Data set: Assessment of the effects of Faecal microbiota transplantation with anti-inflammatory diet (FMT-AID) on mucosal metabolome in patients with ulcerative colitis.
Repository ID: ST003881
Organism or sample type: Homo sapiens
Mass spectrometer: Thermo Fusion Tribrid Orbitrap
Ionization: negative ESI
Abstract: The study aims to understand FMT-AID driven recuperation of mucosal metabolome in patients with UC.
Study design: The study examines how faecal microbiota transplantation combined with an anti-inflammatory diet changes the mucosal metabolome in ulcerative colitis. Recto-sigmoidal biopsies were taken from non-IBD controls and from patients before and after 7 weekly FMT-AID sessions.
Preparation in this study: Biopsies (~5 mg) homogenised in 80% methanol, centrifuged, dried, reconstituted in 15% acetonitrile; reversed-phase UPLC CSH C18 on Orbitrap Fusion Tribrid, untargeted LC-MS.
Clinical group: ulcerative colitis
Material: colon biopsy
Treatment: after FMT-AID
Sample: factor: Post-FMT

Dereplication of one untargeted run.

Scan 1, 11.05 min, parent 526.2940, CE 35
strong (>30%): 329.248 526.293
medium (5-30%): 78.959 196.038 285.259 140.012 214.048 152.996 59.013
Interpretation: Fragments are those of a lysophosphatidylethanolamine. Mass fits LPE 22:5, C27H46NO7P, as [M-H]-. The chain is known only by its carbons and double bonds.
Fragment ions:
  m/z 526.293 C27H45NO7P- (precursor)
  m/z 329.248 C22H33O2- (C5H12NO5P lost)
  m/z 285.259 C21H33-
  m/z 214.048 C5H13NO6P-
  m/z 196.038 C5H11NO5P-
  m/z 152.996 C3H6O5P-
  m/z 140.012 C2H7NO4P-
  m/z 78.959 O3P-
  m/z 59.013 C2H3O2-

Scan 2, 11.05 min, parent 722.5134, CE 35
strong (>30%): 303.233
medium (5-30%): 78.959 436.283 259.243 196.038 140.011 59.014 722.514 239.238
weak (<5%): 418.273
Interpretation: Ion C41H73NO7P-, likely [M-H]- of C41H74NO7P; structure open. Class: Glycerophospholipids.
Fragment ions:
  m/z 722.514 C41H73NO7P- (precursor)
  m/z 436.283 C21H43NO6P-
  m/z 418.273 C21H41NO5P-
  m/z 303.233 C20H31O2-
  m/z 259.243 C19H31-
  m/z 239.238 C16H31O-
  m/z 196.038 C5H11NO5P-
  m/z 140.011 C2H7NO4P-
  m/z 78.959 O3P-
  m/z 59.014 C2H3O2-

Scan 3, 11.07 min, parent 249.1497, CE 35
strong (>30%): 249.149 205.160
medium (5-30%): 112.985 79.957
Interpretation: Ion C15H21O3-, likely [M-H]- of C15H22O3; structure open.
Fragment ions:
  m/z 249.149 C15H21O3- (precursor)
  m/z 205.160 C14H21O- (CO2 lost)
Structure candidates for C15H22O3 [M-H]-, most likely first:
  3,5-Di-Tert-Butyl-4-Hydroxybenzoic Acid, CC(C)(C)c1cc(C(=O)O)cc(C(C)(C)C)c1O (0.24)
  3,5-ditert-butyl-2-hydroxybenzoic acid, CC(C)(C)c1cc(C(=O)O)c(O)c(C(C)(C)C)c1 (0.06)
  something else (0.70)

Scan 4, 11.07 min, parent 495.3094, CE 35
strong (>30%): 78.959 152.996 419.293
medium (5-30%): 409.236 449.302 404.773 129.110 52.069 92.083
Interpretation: Tentative composition C24H48O8P-.
Fragment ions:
  m/z 449.302 C23H46O6P- (CH2O2 lost)
  m/z 419.293 C22H44O5P- (C2H4O3 lost)
  m/z 409.236 C19H38O7P- (C5H10O lost)
  m/z 152.996 C3H6O5P-
  m/z 78.959 O3P-

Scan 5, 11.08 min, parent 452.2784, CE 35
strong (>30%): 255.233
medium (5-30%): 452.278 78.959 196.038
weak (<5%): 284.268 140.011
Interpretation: [M-H]- of LPE 16:0, C21H44NO7P (rule-based lipid annotation). The spectrum gives chain length, not branching or attachment site.
Fragment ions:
  m/z 452.278 C21H43NO7P- (precursor)
  m/z 255.233 C16H31O2- (C5H12NO5P lost)
  m/z 196.038 C5H11NO5P-
  m/z 140.011 C2H7NO4P-
  m/z 78.959 O3P-

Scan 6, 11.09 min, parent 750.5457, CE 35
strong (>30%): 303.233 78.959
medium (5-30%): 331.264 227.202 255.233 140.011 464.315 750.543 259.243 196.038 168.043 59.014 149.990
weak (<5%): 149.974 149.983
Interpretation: Ion C43H77NO7P-, likely [M-H]- of C43H78NO7P; structure open. Class: Glycerophospholipids.
Fragment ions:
  m/z 750.543 C43H77NO7P- (precursor)
  m/z 464.315 C23H47NO6P-
  m/z 331.264 C22H35O2-
  m/z 303.233 C20H31O2-
  m/z 259.243 C19H31-
  m/z 255.233 C16H31O2-
  m/z 227.202 C14H27O2-
  m/z 196.038 C5H11NO5P-
  m/z 168.043 C4H11NO4P-
  m/z 140.011 C2H7NO4P-
  m/z 78.959 O3P-
  m/z 59.014 C2H3O2-

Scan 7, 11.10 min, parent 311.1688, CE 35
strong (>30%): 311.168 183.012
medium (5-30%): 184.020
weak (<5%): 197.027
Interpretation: Ion C17H27O3S-, likely [M-H]- of C17H28O3S; structure open. Class: Benzene and substituted derivatives.
Fragment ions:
  m/z 311.168 C17H27O3S- (precursor)
  m/z 197.027 C9H9O3S- (C8H18 lost)
  m/z 184.020 C8H8O3S-•
  m/z 183.012 C8H7O3S- (C9H20 lost)
Structure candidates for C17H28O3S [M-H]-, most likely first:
  4-undecan-3-ylbenzenesulfonic acid, CCCCCCCCC(CC)c1ccc(S(=O)(=O)O)cc1 (0.13)
  4-undecan-6-ylbenzenesulfonic acid, CCCCCC(CCCCC)c1ccc(S(=O)(=O)O)cc1 (0.11)
  C11-LAS, CCCCCCC(CCCC)c1ccc(S(=O)(=O)O)cc1 (0.07)
  4-undecan-2-ylbenzenesulfonic acid, CCCCCCCCCC(C)c1ccc(S(=O)(=O)O)cc1 (0.07)
  something else (0.62)

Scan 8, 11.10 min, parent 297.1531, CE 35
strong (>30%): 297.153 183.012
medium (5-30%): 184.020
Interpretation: Ion C16H25O3S-, likely [M-H]- of C16H26O3S; structure open. Class: Benzene and substituted derivatives.
Fragment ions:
  m/z 297.153 C16H25O3S- (precursor)
  m/z 184.020 C8H8O3S-•
  m/z 183.012 C8H7O3S- (C8H18 lost)
Structure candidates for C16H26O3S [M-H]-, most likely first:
  4-decan-3-ylbenzenesulfonic acid, CCCCCCCC(CC)c1ccc(S(=O)(=O)O)cc1 (0.19)
  4-decan-2-ylbenzenesulfonic acid, CCCCCCCCC(C)c1ccc(S(=O)(=O)O)cc1 (0.07)
  4-decylbenzenesulfonic acid, CCCCCCCCCCc1ccc(S(=O)(=O)O)cc1 (0.05)
  4-decan-5-ylbenzenesulfonic acid, CCCCCC(CCCC)c1ccc(S(=O)(=O)O)cc1 (0.04)
  C10-LAS, CCCCCCC(CCC)c1ccc(S(=O)(=O)O)cc1 (0.04)
  something else (0.61)

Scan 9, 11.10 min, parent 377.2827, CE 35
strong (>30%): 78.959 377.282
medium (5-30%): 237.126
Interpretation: Ion C20H42O4P-, likely [M-H]- of C20H43O4P; structure open. Class: Organic phosphoric acids and derivatives.
Fragment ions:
  m/z 377.282 C20H42O4P- (precursor)
  m/z 237.126 C10H22O4P- (C10H20 lost)
  m/z 78.959 O3P-
Structure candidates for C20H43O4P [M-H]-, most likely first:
  didecyl hydrogen phosphate, CCCCCCCCCCOP(=O)(O)OCCCCCCCCCC (0.29)
  bis(3,7-dimethyloctyl) hydrogen phosphate, CC(C)CCCC(C)CCOP(=O)(O)OCCC(C)CCCC(C)C (0.07)
  bis(8-methylnonyl) hydrogen phosphate, CC(C)CCCCCCCOP(=O)(O)OCCCCCCCC(C)C (0.05)
  didecan-5-yl hydrogen phosphate, CCCCCC(CCCC)OP(=O)(O)OC(CCCC)CCCCC (0.03)
  something else (0.56)

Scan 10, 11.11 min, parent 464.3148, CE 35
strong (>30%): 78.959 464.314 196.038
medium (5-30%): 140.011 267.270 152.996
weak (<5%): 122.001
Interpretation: Composition C23H47NO6P-; not identified further. Class: Glycerophospholipids. May be an in-source fragment.
Fragment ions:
  m/z 464.314 C23H47NO6P- (precursor)
  m/z 267.270 C18H35O- (C5H12NO5P lost)
  m/z 196.038 C5H11NO5P-
  m/z 152.996 C3H6O5P-
  m/z 140.011 C2H7NO4P-
  m/z 122.001 C2H5NO3P-
  m/z 78.959 O3P-

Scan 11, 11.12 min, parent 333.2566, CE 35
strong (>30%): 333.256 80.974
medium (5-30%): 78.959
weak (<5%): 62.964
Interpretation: Ion C18H38O3P-, likely [M-H]- of C18H39O3P; structure open.
Fragment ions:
  m/z 333.256 C18H38O3P- (precursor)
  m/z 80.974 H2O3P-
  m/z 78.959 O3P-
Structure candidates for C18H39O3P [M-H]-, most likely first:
  CCCCCCCCCCCCCCCCCCO[PH](=O)O (0.29)
  octadecan-3-yl dihydrogen phosphite, CCCCCCCCCCCCCCCC(CC)OP(O)O (0.03)
  CC(C)CCCCCCCCCCCCCCCOP(O)O (in silico) (0.03)
  something else (0.65)

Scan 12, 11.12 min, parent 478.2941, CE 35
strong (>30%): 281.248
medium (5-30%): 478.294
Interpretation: Level 3: LPE 18:1 | C23H46NO7P | [M-H]-.
Fragment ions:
  m/z 478.294 C23H45NO7P- (precursor)
  m/z 281.248 C18H33O2- (C5H12NO5P lost)
